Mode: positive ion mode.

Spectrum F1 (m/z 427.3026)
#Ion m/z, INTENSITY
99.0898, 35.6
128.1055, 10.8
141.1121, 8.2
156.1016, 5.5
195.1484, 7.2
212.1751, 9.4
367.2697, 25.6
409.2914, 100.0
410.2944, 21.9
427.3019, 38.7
Assigned ions: 409.2914 C20H37N6O3+, 367.2697 C19H35N4O3+, 99.0898 C5H11N2+. [M+H]+ of C20H38N6O4. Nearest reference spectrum leupeptin, CC(=O)NC(CC(C)C)C(=O)NC(CC(C)C)C(=O)NC(C=O)CCCN=C(N)N; the fit is partial, so an isomer is as likely. Class: Carboxylic acids and derivatives. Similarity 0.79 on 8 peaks. tR 320 s.

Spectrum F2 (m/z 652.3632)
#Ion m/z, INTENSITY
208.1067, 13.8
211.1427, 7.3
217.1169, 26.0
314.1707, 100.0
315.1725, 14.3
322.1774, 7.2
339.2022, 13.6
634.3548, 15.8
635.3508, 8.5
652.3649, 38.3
Likely formula C30H49N7O9 ([M+H]+, ion C30H50N7O9+). Likely class: Polypeptides. Estimated probability 0.95. tR 228 s.
Possible structures for C30H49N7O9 [M+H]+ (probability): CC(C)CC(NC(=O)C1CCCN1C(=O)C(N)CCC(N)=O)C(=O)N1CCCC1C(=O)N1CCCC1C(=O)NC(C(=O)O)C(C)O (in silico): 0.16 | something else: 0.84

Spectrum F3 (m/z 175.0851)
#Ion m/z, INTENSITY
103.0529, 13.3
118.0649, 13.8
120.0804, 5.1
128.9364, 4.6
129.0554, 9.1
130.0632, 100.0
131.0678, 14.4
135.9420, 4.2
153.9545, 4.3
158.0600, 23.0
Likely formula C10H10N2O ([M+H]+, ion C10H11N2O+). Estimated probability 0.96. tR 108 s.
Possible structures for C10H10N2O [M+H]+ (probability): indole-3-acetamide, NC(=O)Cc1c[nH]c2ccccc12: 0.07 | 3,3a,8,8a-Tetrahydropyrrolo[2,3-b]indol-2(1H)-one, O=C1CC2c3ccccc3NC2N1: 0.07 | Cc1cc(=O)[nH]c2cc(N)ccc12: 0.03 | something else: 0.83

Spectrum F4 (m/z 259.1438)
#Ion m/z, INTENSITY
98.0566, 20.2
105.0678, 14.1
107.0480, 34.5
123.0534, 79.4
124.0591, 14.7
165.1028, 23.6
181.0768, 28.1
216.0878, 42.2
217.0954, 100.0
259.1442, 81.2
C15H18N2O2, [M+H]+: lumizinone A or an isomer (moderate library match). CC(C)Cc1ncc(Cc2ccc(O)cc2)[nH]c1=O. Belongs to Benzenoids / Phenols. tR 355 s.

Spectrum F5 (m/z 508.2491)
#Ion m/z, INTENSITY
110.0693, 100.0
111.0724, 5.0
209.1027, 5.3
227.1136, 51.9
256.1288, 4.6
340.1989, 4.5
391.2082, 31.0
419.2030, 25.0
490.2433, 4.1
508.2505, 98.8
Main product ions: 340.1989 C20H26N3O2+, 110.0693 C5H8N3+. Likely formula C22H33N7O7 ([M+H]+, ion C22H34N7O7+). Likely class: Polypeptides. Estimated probability 0.91. tR 209 s.
Possible structures for C22H33N7O7 [M+H]+ (probability): CCC(C)C(NC(=O)CNC(=O)C1CCC(=O)N1)C(=O)NC(Cc1cnc[nH]1)C(=O)NC(C)C(=O)O (in silico): 0.21 | something else: 0.79

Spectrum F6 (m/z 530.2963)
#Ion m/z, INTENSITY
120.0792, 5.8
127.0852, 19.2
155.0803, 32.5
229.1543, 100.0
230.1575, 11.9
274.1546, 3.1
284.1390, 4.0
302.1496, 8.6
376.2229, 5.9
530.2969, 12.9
Likely formula C27H39N5O6 ([M+H]+, ion C27H40N5O6+). Likely class: Polypeptides. Estimated probability 0.99. tR 331 s.
Possible structures for C27H39N5O6 [M+H]+ (probability): CCC(C)C(NC(=O)C1CCCN1C(=O)C(Cc1ccccc1)NC(=O)C1CCCN1C(=O)CN)C(=O)O: 0.49 | CC(C)CC(NC(=O)C1CCCN1C(=O)C(Cc1ccccc1)NC(=O)C1CCCN1C(=O)CN)C(=O)O: 0.21 | something else: 0.30

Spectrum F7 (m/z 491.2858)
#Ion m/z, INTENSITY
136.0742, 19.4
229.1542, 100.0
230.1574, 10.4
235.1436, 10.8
Ion formula C25H39N4O6+; adduct and structure open. Likely class: Carboxylic acids and derivatives. Estimated probability 0.99. tR 282 s.

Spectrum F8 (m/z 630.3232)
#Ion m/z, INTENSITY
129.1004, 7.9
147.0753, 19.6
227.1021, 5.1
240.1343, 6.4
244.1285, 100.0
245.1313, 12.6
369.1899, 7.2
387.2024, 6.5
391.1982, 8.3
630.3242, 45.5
Likely formula C30H43N7O8 ([M+H]+, ion C30H44N7O8+). Likely class: Polypeptides. Estimated probability 0.94. tR 233 s.
Possible structures for C30H43N7O8 [M+H]+ (probability): NCCCCC(NC(=O)C1CCC(=O)N1)C(=O)NC(Cc1ccccc1)C(=O)N1CCCC1C(=O)NC(CCC(N)=O)C(=O)O (in silico): 0.23 | something else: 0.77

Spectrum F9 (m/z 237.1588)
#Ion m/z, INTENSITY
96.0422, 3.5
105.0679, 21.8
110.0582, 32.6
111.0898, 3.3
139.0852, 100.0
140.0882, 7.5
Fragment formulas: 139.0852 C7H11N2O+, 110.0582 C6H8NO+. Likely formula C13H20N2O2 ([M+H]+, ion C13H21N2O2+). Estimated probability 0.96. tR 353 s.
Possible structures for C13H20N2O2 [M+H]+ (probability): Pyrrolizixenamide A, CCCCCC(=O)NC1=CC(=O)C2CCCN12: 0.14 | CCC(CC)C(=O)N1CCc2c(C)noc2C1: 0.05 | Cc1noc2c1CCN(C(=O)CC(C)(C)C)C2: 0.04 | something else: 0.77

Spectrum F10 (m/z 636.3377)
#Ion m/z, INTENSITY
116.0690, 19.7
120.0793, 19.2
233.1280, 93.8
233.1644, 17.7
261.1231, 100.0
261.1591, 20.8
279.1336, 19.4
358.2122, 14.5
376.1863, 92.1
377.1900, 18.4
Likely formula C34H45N5O7 ([M+H]+, ion C34H46N5O7+). Estimated probability 1.00. tR 319 s.
Possible structures for C34H45N5O7 [M+H]+ (probability): CCC(C)C(NC(=O)C(N)Cc1ccccc1)C(=O)N1CCCC1C(=O)NC(Cc1ccc(O)cc1)C(=O)N1CCCC1C(=O)O (in silico): 0.07 | CC(C)CC(NC(=O)C(N)Cc1ccccc1)C(=O)N1CCCC1C(=O)NC(Cc1ccc(O)cc1)C(=O)N1CCCC1C(=O)O (in silico): 0.05 | something else: 0.88

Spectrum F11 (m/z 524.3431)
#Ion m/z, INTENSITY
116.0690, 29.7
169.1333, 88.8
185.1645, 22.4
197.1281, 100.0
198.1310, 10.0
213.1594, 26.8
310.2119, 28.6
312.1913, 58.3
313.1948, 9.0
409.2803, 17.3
Main product ions: 312.1913 C15H26N3O4+, 310.2119 C16H28N3O3+, 197.1281 C10H17N2O2+, 185.1645 C10H21N2O+, 169.1333 C9H17N2O+, 116.0690 C5H10NO2+. Likely formula C26H45N5O6 ([M+H]+, ion C26H46N5O6+). Likely class: Polypeptides. Estimated probability 1.00. tR 297 s.
Possible structures for C26H45N5O6 [M+H]+ (probability): CC(C)CC(NC(=O)C(N)C(C)C)C(=O)N1CCCC1C(=O)NC(C(=O)N1CCCC1C(=O)O)C(C)C: 0.45 | CCC(C)C(NC(=O)C(N)C(C)C)C(=O)N1CCCC1C(=O)NC(C(=O)N1CCCC1C(=O)O)C(C)C (in silico): 0.05 | something else: 0.50

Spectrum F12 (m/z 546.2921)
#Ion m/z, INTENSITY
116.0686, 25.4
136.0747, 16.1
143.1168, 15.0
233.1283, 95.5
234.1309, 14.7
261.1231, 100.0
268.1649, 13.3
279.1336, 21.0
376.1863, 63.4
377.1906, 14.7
Main product ions: 136.0747 C8H10NO+, 116.0686 C5H10NO2+. Likely formula C27H39N5O7 ([M+H]+, ion C27H40N5O7+). Likely class: Polypeptides. Estimated probability 0.98. tR 255 s.
Possible structures for C27H39N5O7 [M+H]+ (probability): CC(N)C(=O)NC(C(=O)N1CCCC1C(=O)NC(Cc1ccc(O)cc1)C(=O)N1CCCC1C(=O)O)C(C)C: 0.09 | CCC(C)C(NC(=O)CN)C(=O)N1CCCC1C(=O)NC(Cc1ccc(O)cc1)C(=O)N1CCCC1C(=O)O (in silico): 0.03 | something else: 0.88

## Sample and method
Organism or sample type: Xenorhabdus
Acquired on: impact
Study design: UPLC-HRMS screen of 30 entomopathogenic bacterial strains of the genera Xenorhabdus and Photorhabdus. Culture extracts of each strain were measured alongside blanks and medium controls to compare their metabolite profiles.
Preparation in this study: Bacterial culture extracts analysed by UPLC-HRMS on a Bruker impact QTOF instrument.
Study: Xenorhabdus Photorhabdus GoetheUni
Tags: Xenorhabdus, Photorhabus
